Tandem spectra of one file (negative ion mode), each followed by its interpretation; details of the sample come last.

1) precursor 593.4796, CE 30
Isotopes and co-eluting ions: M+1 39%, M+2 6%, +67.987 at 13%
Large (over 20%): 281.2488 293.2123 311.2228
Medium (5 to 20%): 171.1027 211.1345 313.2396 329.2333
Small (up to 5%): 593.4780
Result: The ion is C36H65O6-. Class: Fatty Acyls. (p = 1.00). Elutes at 524 s.
Fragment ions: 593.4780 = precursor; 329.2333 = C18H33O5-; 313.2396 = C18H33O4-; 311.2228 = C18H31O4-; 293.2123 = C18H29O3-; 281.2488 = C18H33O2-; 211.1345 = C12H19O3-; 171.1027 = C9H15O3-

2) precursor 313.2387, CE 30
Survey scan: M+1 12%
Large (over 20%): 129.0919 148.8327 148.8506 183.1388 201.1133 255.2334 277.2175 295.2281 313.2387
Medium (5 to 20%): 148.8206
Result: The ion is C18H33O4-. (p = 0.99). Elutes at 521 s.
Fragment ions: 313.2387 = precursor; 295.2281 = C18H31O3- loss of H2O; 277.2175 = C18H29O2- loss of 2 H2O; 255.2334 = C16H31O2- loss of C2H2O2; 201.1133 = C10H17O4- loss of C8H16; 183.1388 = C11H19O2- loss of C7H14O2; 129.0919 = C7H13O2- loss of C11H20O2

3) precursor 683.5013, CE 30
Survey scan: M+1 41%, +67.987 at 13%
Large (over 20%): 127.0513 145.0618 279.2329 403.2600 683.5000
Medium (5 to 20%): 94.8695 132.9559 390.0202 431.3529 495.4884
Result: The ion is C41H67N2O6-. (p = 0.98). Elutes at 539 s.
Fragment ions: 683.5000 = precursor; 431.3529 = C28H47O3-; 403.2600 = C23H35N2O4-; 279.2329 = C18H31O2-; 145.0618 = C5H9N2O3-; 127.0513 = C5H7N2O2-

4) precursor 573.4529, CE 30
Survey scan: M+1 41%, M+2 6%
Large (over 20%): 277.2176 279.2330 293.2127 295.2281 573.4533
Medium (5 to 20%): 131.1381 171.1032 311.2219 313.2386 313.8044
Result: The ion is C36H61O5-. (p = 1.00). Elutes at 533 s.
Fragment ions: 573.4533 = precursor; 313.2386 = C18H33O4-; 311.2219 = C18H31O4-; 295.2281 = C18H31O3-; 293.2127 = C18H29O3-; 279.2330 = C18H31O2-; 277.2176 = C18H29O2-; 171.1032 = C9H15O3-

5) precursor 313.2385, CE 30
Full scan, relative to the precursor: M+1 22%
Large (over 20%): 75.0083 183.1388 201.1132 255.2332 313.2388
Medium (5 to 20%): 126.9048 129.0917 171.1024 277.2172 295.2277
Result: The ion is C18H33O4-. (p = 1.00). Elutes at 543 s.
Fragment ions: 313.2388 = precursor; 295.2277 = C18H31O3- loss of H2O; 277.2172 = C18H29O2- loss of 2 H2O; 255.2332 = C16H31O2- loss of C2H2O2; 201.1132 = C10H17O4- loss of C8H16; 183.1388 = C11H19O2- loss of C7H14O2; 171.1024 = C9H15O3- loss of C9H18O; 129.0917 = C7H13O2- loss of C11H20O2; 75.0083 = C2H3O3-

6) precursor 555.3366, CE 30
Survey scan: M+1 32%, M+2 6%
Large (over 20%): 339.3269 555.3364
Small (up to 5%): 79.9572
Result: C30H51O7S-; most likely C30H52O7S as [M-H]-. No structure assigned. (p = 0.95). Elutes at 543 s.
Fragment ions: 555.3364 = precursor; 339.3269 = C22H43O2-

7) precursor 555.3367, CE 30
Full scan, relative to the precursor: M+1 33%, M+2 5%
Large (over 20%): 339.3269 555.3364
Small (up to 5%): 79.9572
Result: C30H51O7S-; most likely C30H52O7S as [M-H]-. No structure assigned. (p = 0.95). Elutes at 536 s.
Fragment ions: 555.3364 = precursor; 339.3269 = C22H43O2-

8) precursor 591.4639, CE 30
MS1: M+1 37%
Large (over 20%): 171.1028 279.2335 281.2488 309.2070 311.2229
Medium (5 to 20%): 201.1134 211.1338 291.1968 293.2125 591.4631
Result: The ion is C36H63O6-. (p = 1.00). Elutes at 531 s.
Fragment ions: 591.4631 = precursor; 311.2229 = C18H31O4-; 309.2070 = C18H29O4-; 293.2125 = C18H29O3-; 291.1968 = C18H27O3-; 281.2488 = C18H33O2-; 279.2335 = C18H31O2-; 211.1338 = C12H19O3-; 201.1134 = C10H17O4-; 171.1028 = C9H15O3-

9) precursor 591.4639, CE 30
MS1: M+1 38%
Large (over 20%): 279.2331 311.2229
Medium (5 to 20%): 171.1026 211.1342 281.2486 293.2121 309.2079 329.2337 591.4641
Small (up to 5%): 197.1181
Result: The ion is C36H63O6-. Class: Fatty Acyls. (p = 1.00). Elutes at 516 s.
Fragment ions: 591.4641 = precursor; 329.2337 = C18H33O5-; 311.2229 = C18H31O4-; 309.2079 = C18H29O4-; 293.2121 = C18H29O3-; 281.2486 = C18H33O2-; 279.2331 = C18H31O2-; 211.1342 = C12H19O3-; 197.1181 = C11H17O3-; 171.1026 = C9H15O3-

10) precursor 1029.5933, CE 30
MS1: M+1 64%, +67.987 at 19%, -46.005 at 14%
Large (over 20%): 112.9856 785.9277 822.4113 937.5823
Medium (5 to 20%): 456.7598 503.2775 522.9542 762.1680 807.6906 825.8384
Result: The ion is C58H84F3O12-. Another ion of the same compound would help confirm this. (p = 0.94). Elutes at 524 s.
Fragment ions: 822.4113 = C47H60F2O10-•; 112.9856 = C2F3O2-

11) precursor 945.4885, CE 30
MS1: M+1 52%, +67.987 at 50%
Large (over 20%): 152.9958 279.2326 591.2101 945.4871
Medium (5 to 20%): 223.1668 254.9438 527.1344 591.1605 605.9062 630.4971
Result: DLCL 36:4, CCCCCC=CC=CCCCCCCCCC(=O)OCC(O)COP(=O)(O)OCC(O)COP(=O)(O)OCC(O)COC(=O)CCCCCCCCC=CC=CCCCCC or a close isomer (C45H82O15P2, [M+Na-2H]-). Another ion of the same compound would help confirm this. (p = 0.92). Elutes at 538 s.
Fragment ions: 945.4871 = precursor; 279.2326 = C18H31O2-; 254.9438 = C3H6NaO8P2-; 223.1668 = C12H24NaO2-

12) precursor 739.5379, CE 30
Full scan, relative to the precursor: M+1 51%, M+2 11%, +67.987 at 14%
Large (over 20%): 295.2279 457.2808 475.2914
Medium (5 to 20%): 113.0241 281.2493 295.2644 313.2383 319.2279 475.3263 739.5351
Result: C42H75O10-; most likely C42H76O10 as [M-H]-. No structure assigned. (p = 0.93). Elutes at 518 s.
Fragment ions: 739.5351 = precursor; 475.3263 = C25H47O8-; 475.2914 = C24H43O9-; 457.2808 = C24H41O8-; 319.2279 = C20H31O3-; 313.2383 = C18H33O4-; 295.2644 = C19H35O2-; 295.2279 = C18H31O3-; 281.2493 = C18H33O2-; 113.0241 = C5H5O3-

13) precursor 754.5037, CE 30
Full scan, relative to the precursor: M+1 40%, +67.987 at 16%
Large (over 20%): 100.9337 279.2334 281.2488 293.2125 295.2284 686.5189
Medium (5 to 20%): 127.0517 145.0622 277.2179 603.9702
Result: [M-H]- of PE 36:4;O, C41H74NO9P. (p = 0.91). Elutes at 533 s.
Fragment ions: 295.2284 = C18H31O3-; 293.2125 = C18H29O3-; 281.2488 = C18H33O2-; 279.2334 = C18H31O2-; 277.2179 = C18H29O2-

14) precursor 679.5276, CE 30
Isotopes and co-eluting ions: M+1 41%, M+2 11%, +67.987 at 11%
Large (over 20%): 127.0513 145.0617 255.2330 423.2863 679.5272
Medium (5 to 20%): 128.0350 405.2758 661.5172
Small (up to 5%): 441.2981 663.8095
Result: The ion is C39H71N2O7-. Class: Carboxylic acids and derivatives. (p = 0.97). Elutes at 525 s.
Fragment ions: 679.5272 = precursor; 661.5172 = C39H69N2O6- loss of H2O; 441.2981 = C23H41N2O6-; 423.2863 = C23H39N2O5-; 405.2758 = C23H37N2O4-; 255.2330 = C16H31O2-; 145.0617 = C5H9N2O3-; 128.0350 = C5H6NO3-; 127.0513 = C5H7N2O2-

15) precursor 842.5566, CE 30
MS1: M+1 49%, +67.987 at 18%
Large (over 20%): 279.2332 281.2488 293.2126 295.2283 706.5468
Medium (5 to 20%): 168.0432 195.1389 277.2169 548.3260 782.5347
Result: [M+HCOO]- of PC 36:4;O, C44H80NO9P. (p = 0.96). Elutes at 522 s.
Fragment ions: 782.5347 = C43H77NO9P- loss of C2H4O2; 548.3260 = C30H46NO8-; 295.2283 = C18H31O3-; 293.2126 = C18H29O3-; 281.2488 = C18H33O2-; 279.2332 = C18H31O2-; 277.2169 = C18H29O2-; 195.1389 = C12H19O2-; 168.0432 = C4H11NO4P-

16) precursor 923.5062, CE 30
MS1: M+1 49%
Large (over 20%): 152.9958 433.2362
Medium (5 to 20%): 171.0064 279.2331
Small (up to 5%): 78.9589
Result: Tentative: *OCC(O)COP(=O)(O)OCC(O)COP(=O)(O)OCC(O)CO* with * = 2 chains, 36:4 in total (C45H82O15P2, [M-H]-). Sum composition; the individual chains are not resolved. Elutes at 529 s.
Fragment ions: 279.2331 = C18H31O2-; 171.0064 = C3H8O6P-; 152.9958 = C3H6O5P-; 78.9589 = O3P-

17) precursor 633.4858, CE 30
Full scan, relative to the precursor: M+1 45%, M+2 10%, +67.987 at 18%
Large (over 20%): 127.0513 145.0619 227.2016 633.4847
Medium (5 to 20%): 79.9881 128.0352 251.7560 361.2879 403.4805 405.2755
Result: The ion is C37H65N2O6-. Class: Carboxylic acids and derivatives. (p = 0.96). Elutes at 528 s.
Fragment ions: 633.4847 = precursor; 405.2755 = C23H37N2O4-; 361.2879 = C22H37N2O2-; 227.2016 = C14H27O2-; 145.0619 = C5H9N2O3-; 128.0352 = C5H6NO3-; 127.0513 = C5H7N2O2-

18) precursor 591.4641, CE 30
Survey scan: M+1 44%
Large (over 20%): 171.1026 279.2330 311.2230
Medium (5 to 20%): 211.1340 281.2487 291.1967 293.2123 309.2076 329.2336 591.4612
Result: The ion is C36H63O6-. Class: Fatty Acyls. (p = 1.00). Elutes at 524 s.
Fragment ions: 591.4612 = precursor; 329.2336 = C18H33O5-; 311.2230 = C18H31O4-; 309.2076 = C18H29O4-; 293.2123 = C18H29O3-; 291.1967 = C18H27O3-; 281.2487 = C18H33O2-; 279.2330 = C18H31O2-; 211.1340 = C12H19O3-; 171.1026 = C9H15O3-

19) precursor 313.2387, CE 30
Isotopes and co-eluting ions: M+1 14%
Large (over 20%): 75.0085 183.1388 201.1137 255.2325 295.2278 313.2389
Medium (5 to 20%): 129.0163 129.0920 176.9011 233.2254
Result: The ion is C18H33O4-. (p = 1.00). Elutes at 528 s.
Fragment ions: 313.2389 = precursor; 295.2278 = C18H31O3- loss of H2O; 255.2325 = C16H31O2- loss of C2H2O2; 201.1137 = C10H17O4- loss of C8H16; 183.1388 = C11H19O2- loss of C7H14O2; 129.0920 = C7H13O2- loss of C11H20O2; 75.0085 = C2H3O3-

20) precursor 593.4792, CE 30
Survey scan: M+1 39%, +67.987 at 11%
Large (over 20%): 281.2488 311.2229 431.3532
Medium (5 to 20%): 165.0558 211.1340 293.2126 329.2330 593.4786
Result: The ion is C36H65O6-. (p = 1.00). Elutes at 537 s.
Fragment ions: 593.4786 = precursor; 431.3532 = C28H47O3- loss of C8H18O3; 329.2330 = C18H33O5-; 311.2229 = C18H31O4-; 293.2126 = C18H29O3-; 281.2488 = C18H33O2-; 211.1340 = C12H19O3-; 165.0558 = C9H9O3-

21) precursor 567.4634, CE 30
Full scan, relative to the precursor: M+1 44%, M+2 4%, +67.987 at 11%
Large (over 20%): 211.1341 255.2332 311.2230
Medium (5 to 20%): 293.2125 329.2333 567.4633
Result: The ion is C34H63O6-. (p = 0.99). Elutes at 536 s.
Fragment ions: 567.4633 = precursor; 329.2333 = C18H33O5-; 311.2230 = C18H31O4-; 293.2125 = C18H29O3-; 255.2332 = C16H31O2-; 211.1341 = C12H19O3-

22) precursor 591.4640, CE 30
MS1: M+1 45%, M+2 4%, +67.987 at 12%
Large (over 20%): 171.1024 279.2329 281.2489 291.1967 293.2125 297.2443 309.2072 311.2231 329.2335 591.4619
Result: C36H63O6-; most likely C36H64O6 as [M-H]-. No structure assigned. Class: Fatty Acyls. (p = 0.98). Elutes at 539 s.
Candidates for C36H64O6 [M-H]-, with the chance of each: CCCCCCCCC=CCCCCCCC(OC(=O)CCCCCCCC=CCCCCCCCC(=O)O)C(=O)O: 0.11; 12-(12-hydroxy-2-oxooctadec-9-enoyl)oxyoctadec-9-enoic acid, CCCCCCC(O)CC=CCCCCCCC(=O)C(=O)OC(CC=CCCCCCCCC(=O)O)CCCCCC: 0.09; CCCCCC=CCC=CCCCCCCCC(=O)OC(C=CC(CCCCCCCC(=O)O)OO)CCCCCC (in silico): 0.03; other: 0.77
Fragment ions: 591.4619 = precursor; 329.2335 = C18H33O5-; 311.2231 = C18H31O4-; 309.2072 = C18H29O4-; 297.2443 = C18H33O3-; 293.2125 = C18H29O3-; 291.1967 = C18H27O3-; 281.2489 = C18H33O2-; 279.2329 = C18H31O2-; 171.1024 = C9H15O3-

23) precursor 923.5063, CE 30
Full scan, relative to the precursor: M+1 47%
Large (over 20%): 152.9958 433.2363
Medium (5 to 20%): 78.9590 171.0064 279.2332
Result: Level 3: C45H82O15P2 | [M-H]- | *OCC(O)COP(=O)(O)OCC(O)COP(=O)(O)OCC(O)CO* with * = 2 chains, 36:4 in total or isomer. Only the total of carbons and double bonds is known. Elutes at 536 s.
Fragment ions: 279.2332 = C18H31O2-; 171.0064 = C3H8O6P-; 152.9958 = C3H6O5P-; 78.9590 = O3P-

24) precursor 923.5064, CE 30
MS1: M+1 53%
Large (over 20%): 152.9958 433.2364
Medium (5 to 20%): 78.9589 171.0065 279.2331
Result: Level 3: C45H82O15P2 | [M-H]- | *OCC(O)COP(=O)(O)OCC(O)COP(=O)(O)OCC(O)CO* with * = 2 chains, 36:4 in total or isomer. Only the total of carbons and double bonds is known. Elutes at 520 s.
Fragment ions: 279.2331 = C18H31O2-; 171.0065 = C3H8O6P-; 152.9958 = C3H6O5P-; 78.9589 = O3P-

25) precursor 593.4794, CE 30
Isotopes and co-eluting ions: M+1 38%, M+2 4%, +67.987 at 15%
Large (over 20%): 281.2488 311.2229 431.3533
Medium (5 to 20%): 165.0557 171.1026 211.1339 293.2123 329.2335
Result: The ion is C36H65O6-. (p = 1.00). Elutes at 531 s.
Fragment ions: 431.3533 = C28H47O3- loss of C8H18O3; 329.2335 = C18H33O5-; 311.2229 = C18H31O4-; 293.2123 = C18H29O3-; 281.2488 = C18H33O2-; 211.1339 = C12H19O3-; 171.1026 = C9H15O3-; 165.0557 = C9H9O3-

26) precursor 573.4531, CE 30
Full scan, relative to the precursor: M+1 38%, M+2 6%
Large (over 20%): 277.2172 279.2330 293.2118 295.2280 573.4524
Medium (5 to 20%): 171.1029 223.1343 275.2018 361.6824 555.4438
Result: The ion is C36H61O5-. (p = 1.00). Elutes at 526 s.
Fragment ions: 573.4524 = precursor; 555.4438 = C36H59O4- loss of H2O; 295.2280 = C18H31O3-; 293.2118 = C18H29O3-; 279.2330 = C18H31O2-; 277.2172 = C18H29O2-; 275.2018 = C18H27O2-; 223.1343 = C13H19O3-; 171.1029 = C9H15O3-

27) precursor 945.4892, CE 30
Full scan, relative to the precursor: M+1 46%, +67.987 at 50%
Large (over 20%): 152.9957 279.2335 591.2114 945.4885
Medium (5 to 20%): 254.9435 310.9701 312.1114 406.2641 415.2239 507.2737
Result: DLCL 36:4, CCCCCC=CC=CCCCCCCCCC(=O)OCC(O)COP(=O)(O)OCC(O)COP(=O)(O)OCC(O)COC(=O)CCCCCCCCC=CC=CCCCCC or a close isomer (C45H82O15P2, [M+Na-2H]-). Another ion of the same compound would help confirm this. (p = 0.91). Elutes at 524 s.
Fragment ions: 945.4885 = precursor; 279.2335 = C18H31O2-; 254.9435 = C3H6NaO8P2-

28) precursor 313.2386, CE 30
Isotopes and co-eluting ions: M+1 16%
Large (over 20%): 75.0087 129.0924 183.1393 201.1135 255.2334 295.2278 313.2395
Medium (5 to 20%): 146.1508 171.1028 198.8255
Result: The ion is C18H33O4-. (p = 1.00). Elutes at 535 s.
Fragment ions: 313.2395 = precursor; 295.2278 = C18H31O3- loss of H2O; 255.2334 = C16H31O2- loss of C2H2O2; 201.1135 = C10H17O4- loss of C8H16; 183.1393 = C11H19O2- loss of C7H14O2; 171.1028 = C9H15O3- loss of C9H18O; 129.0924 = C7H13O2- loss of C11H20O2; 75.0087 = C2H3O3-

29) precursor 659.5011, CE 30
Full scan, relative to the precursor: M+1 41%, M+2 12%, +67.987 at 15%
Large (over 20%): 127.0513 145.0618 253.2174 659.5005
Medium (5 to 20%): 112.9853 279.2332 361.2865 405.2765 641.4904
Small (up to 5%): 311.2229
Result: Tentative composition C39H67N2O6-. (p = 0.89). Elutes at 535 s.
Fragment ions: 659.5005 = precursor; 641.4904 = C39H65N2O5- loss of H2O; 405.2765 = C23H37N2O4-; 361.2865 = C22H37N2O2-; 311.2229 = C18H31O4-; 279.2332 = C18H31O2-; 253.2174 = C16H29O2-; 145.0618 = C5H9N2O3-; 127.0513 = C5H7N2O2-

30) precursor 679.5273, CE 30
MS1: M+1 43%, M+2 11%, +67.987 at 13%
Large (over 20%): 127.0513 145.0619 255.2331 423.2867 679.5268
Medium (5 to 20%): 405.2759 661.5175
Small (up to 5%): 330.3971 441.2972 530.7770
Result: The ion is C39H71N2O7-. Class: Carboxylic acids and derivatives. (p = 0.97). Elutes at 534 s.
Fragment ions: 679.5268 = precursor; 661.5175 = C39H69N2O6- loss of H2O; 441.2972 = C23H41N2O6-; 423.2867 = C23H39N2O5-; 405.2759 = C23H37N2O4-; 255.2331 = C16H31O2-; 145.0619 = C5H9N2O3-; 127.0513 = C5H7N2O2-

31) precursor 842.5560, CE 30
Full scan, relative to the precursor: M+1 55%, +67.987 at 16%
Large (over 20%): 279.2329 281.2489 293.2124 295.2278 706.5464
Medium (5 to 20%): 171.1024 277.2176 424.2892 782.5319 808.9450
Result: [M+HCOO]- of PC 36:4;O, C44H80NO9P. (p = 0.94). Elutes at 537 s.
Fragment ions: 782.5319 = C43H77NO9P- loss of C2H4O2; 295.2278 = C18H31O3-; 293.2124 = C18H29O3-; 281.2489 = C18H33O2-; 279.2329 = C18H31O2-; 277.2176 = C18H29O2-; 171.1024 = C9H15O3-

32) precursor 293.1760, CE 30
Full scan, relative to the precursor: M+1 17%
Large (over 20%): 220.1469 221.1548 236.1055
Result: Level 4: C17H25O4-. Elutes at 541 s.
Fragment ions: 236.1055 = C13H16O4-•; 221.1548 = C14H21O2- loss of C3H4O2; 220.1469 = C14H20O2-•

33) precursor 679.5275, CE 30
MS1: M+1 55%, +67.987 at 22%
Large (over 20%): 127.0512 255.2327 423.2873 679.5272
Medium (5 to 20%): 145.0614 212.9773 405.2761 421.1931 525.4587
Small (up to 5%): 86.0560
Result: The ion is C39H71N2O7-. Class: Carboxylic acids and derivatives. (p = 0.97). Elutes at 542 s.
Fragment ions: 679.5272 = precursor; 525.4587 = C35H59NO2-•; 423.2873 = C23H39N2O5-; 405.2761 = C23H37N2O4-; 255.2327 = C16H31O2-; 145.0614 = C5H9N2O3-; 127.0512 = C5H7N2O2-

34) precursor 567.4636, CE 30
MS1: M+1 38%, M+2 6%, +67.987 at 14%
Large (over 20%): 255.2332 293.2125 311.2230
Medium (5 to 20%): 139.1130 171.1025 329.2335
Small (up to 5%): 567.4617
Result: The ion is C34H63O6-. Class: Fatty Acyls. (p = 0.99). Elutes at 515 s.
Fragment ions: 567.4617 = precursor; 329.2335 = C18H33O5-; 311.2230 = C18H31O4-; 293.2125 = C18H29O3-; 255.2332 = C16H31O2-; 171.1025 = C9H15O3-; 139.1130 = C9H15O-

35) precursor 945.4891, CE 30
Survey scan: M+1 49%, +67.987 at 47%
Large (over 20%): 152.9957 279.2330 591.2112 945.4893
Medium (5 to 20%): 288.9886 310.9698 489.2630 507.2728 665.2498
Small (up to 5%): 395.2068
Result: DLCL 36:4, CCCCCC=CC=CCCCCCCCCC(=O)OCC(O)COP(=O)(O)OCC(O)COP(=O)(O)OCC(O)COC(=O)CCCCCCCCC=CC=CCCCCC or a close isomer (C45H82O15P2, [M+Na-2H]-). Class: Glycerophospholipids. Another ion of the same compound would help confirm this. (p = 0.92). Elutes at 517 s.
Fragment ions: 945.4893 = precursor; 279.2330 = C18H31O2-

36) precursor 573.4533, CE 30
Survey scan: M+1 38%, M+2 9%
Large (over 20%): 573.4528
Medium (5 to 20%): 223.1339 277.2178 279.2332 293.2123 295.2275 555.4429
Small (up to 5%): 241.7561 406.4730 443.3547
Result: C36H61O5-; most likely C36H62O5 as [M-H]-. No structure assigned. Class: Fatty Acyls. (p = 0.94). Elutes at 519 s.
Fragment ions: 573.4528 = precursor; 555.4429 = C36H59O4- loss of H2O; 443.3547 = C29H47O3- loss of C7H14O2; 295.2275 = C18H31O3-; 293.2123 = C18H29O3-; 279.2332 = C18H31O2-; 277.2178 = C18H29O2-; 223.1339 = C13H19O3-

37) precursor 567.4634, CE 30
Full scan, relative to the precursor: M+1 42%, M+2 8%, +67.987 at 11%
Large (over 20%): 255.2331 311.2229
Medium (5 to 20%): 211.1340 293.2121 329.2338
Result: The ion is C34H63O6-. Class: Fatty Acyls. (p = 0.99). Elutes at 529 s.
Fragment ions: 329.2338 = C18H33O5-; 311.2229 = C18H31O4-; 293.2121 = C18H29O3-; 255.2331 = C16H31O2-; 211.1340 = C12H19O3-

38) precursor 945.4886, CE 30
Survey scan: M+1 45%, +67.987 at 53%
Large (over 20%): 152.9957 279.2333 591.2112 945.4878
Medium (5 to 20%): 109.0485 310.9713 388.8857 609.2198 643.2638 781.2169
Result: DLCL 36:4, CCCCCC=CC=CCCCCCCCCC(=O)OCC(O)COP(=O)(O)OCC(O)COP(=O)(O)OCC(O)COC(=O)CCCCCCCCC=CC=CCCCCC or a close isomer (C45H82O15P2, [M+Na-2H]-). Another ion of the same compound would help confirm this. (p = 0.92). Elutes at 531 s.
Fragment ions: 945.4878 = precursor; 279.2333 = C18H31O2-

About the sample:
Organism: Helicoverpa armigera
MS platform: Thermo Fusion Tribrid Orbitrap
Method: negative mode
Material: whole larvae
Treatment: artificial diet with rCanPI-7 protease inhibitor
Time: late response (48 h)
Medium: artificial diet
This injection: sample source: Late
Dataset: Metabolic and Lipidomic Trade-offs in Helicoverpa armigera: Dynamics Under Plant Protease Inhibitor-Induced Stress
